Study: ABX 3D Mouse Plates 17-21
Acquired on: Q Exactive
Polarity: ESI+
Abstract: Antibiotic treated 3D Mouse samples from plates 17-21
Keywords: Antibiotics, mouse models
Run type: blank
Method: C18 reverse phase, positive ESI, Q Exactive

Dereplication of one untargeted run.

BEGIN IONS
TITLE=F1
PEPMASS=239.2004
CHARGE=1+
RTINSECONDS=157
55.0548 13 C4H7+
57.0704 22 C4H9+
69.0703 30 C5H9+
73.0652 21 C4H9O+
81.0700 9 C6H9+
83.0858 24 C6H11+
85.0284 13 C4H5O2+
89.0599 36
95.0852 18 C7H11+
97.0651 21 C6H9O+
99.0441 100 C5H7O2+
101.0963 26 C6H13O+
109.1010 8 C8H13+
127.0753 23 C7H11O2+
139.1119 23 C9H15O+
167.1432 24 C11H19O+ (C4H8O lost)
221.1902 9 C15H25O+ (H2O lost)
239.2004 67 C15H27O2+ (precursor)
END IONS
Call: Ion formula C15H27O2+; adduct and structure open.

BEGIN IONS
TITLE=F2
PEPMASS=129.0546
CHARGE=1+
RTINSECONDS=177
55.0548 100 C4H7+ (C2H2O3 lost)
55.9349 4
56.0582 3
59.0497 20 C3H7O+ (C3H2O2 lost)
59.9308 11
72.9376 5
83.0493 35 C5H7O+ (CH2O2 lost)
88.0756 4
88.9321 10
90.9480 4
101.0598 28 C5H9O2+ (CO lost)
106.9426 11
118.9675 20
120.9652 3
END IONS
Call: Ion formula C6H9O3+; adduct and structure open. Another ion of the same compound would help confirm this.

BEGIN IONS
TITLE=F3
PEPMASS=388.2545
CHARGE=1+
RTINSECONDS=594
67.9311 6
89.0598 100 C4H9O2+
133.0860 32 C6H13O3+
167.1310 6
177.1122 8 C8H17O4+
241.2516 9
371.2279 10 C16H35O9+ (NH3 lost)
END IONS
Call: Octaethylene glycol, OCCOCCOCCOCCOCCOCCOCCOCCO or a close isomer (C16H34O9, [M+NH4]+). Likely class: Organooxygen compounds.
Structure candidates for C16H34O9 [M+NH4]+, most likely first: Octaethylene glycol, OCCOCCOCCOCCOCCOCCOCCOCCO 0.45; other 0.55

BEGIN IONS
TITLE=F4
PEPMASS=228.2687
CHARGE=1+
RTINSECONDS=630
57.0703 6 C4H9+
71.0860 6 C5H11+
85.1007 4 C6H13+
105.0342 3
151.0389 4
190.0793 3
228.2687 100 C15H34N+ (precursor)
END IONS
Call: Ion formula C15H34N+; adduct and structure open.

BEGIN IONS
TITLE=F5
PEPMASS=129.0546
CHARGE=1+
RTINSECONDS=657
55.0548 100 C4H7+ (C2H2O3 lost)
55.9349 4
56.0581 3
59.0496 19 C3H7O+ (C3H2O2 lost)
59.9307 16
72.9374 15
83.0494 40 C5H7O+ (CH2O2 lost)
86.0068 4
88.9321 4
90.9477 5
101.0599 34 C5H9O2+ (CO lost)
106.9426 4
115.1330 3
118.9675 13
END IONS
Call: Ion formula C6H9O3+; adduct and structure open. Likely class: Lactones. May be an in-source fragment.

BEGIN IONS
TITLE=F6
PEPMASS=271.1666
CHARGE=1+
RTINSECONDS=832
57.0704 7 C4H9+
58.0654 6 C3H8N+
71.0858 7 C5H11+
90.9769 8
124.0868 21 C6H10N3+
148.0868 37 C8H10N3+
158.1900 25
189.1134 22 C10H13N4+ (C4H6N2 lost)
208.8839 19
219.8759 6
224.8791 7
229.8829 5
230.1394 39 C12H16N5+ (C2H3N lost)
231.1247 5
247.8719 7
248.8775 23
254.1398 9 C14H16N5+ (NH3 lost)
271.1668 100 C14H19N6+ (precursor)
END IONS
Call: Ion formula C14H19N6+; adduct and structure open. Another ion of the same compound would help confirm this.
